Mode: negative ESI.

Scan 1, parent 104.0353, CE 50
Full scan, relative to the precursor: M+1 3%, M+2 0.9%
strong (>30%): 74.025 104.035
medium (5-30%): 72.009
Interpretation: SERINE, NC(CO)C(=O)O; C3H7NO3, [M-H]-. No standard was run. Class: Carboxylic acids and derivatives. Retention 281 s.
Structure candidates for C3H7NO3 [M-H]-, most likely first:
SERINE, NC(CO)C(=O)O 91%
not listed 9%

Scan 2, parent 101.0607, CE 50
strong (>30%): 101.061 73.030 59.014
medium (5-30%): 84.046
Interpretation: Likely formula C5H10O2 ([M-H]-, ion C5H9O2-). Retention 275 s.
Structure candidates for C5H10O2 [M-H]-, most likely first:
2-methylcyclobutane-1,1-diol, CC1CCC1(O)O 37%
Ethyl propionate, CCOC(=O)CC 4%
not listed 59%

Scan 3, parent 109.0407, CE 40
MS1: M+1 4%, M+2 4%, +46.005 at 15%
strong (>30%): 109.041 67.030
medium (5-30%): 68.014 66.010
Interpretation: Likely formula C5H6N2O ([M-H]-, ion C5H5N2O-). Retention 274 s.
Structure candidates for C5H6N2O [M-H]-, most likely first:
1-Acetylimidazole, CC(=O)n1ccnc1 37%
not listed 63%

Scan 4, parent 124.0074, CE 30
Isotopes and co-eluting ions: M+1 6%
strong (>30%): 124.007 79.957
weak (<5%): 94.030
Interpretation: Taurine, NCCS(=O)(=O)O; C2H7NO3S, [M-H]-. No standard was run. Class: Organic sulfonic acids and derivatives. Retention 274 s.
Structure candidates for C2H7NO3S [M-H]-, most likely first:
Taurine, NCCS(=O)(=O)O 93%
dimethylsulfamic acid, CN(C)S(=O)(=O)O 4%
not listed 3%

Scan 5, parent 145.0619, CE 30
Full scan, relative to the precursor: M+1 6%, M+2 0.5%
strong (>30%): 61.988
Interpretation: The ion is C5H9N2O3-. Another ion of the same compound would help confirm this. Retention 273 s.

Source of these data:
Mass spectrometer: Thermo Orbitrap Exploris 120
Preparation in this study: Cells extracted with cold 80% methanol, sonicated, dried and reconstituted. HILIC (Z-HILIC) LC with Orbitrap Exploris 120, negative ESI, full scan m/z 70-1050 at 120000 resolution, data-dependent MS2.
Run type: pooled QC
This injection: chromatography: HILIC; Atlantis Premier BEH Z-HILIC Column (2.1 × 100 mm, 1.7 μm); material: Tumor cells
Study: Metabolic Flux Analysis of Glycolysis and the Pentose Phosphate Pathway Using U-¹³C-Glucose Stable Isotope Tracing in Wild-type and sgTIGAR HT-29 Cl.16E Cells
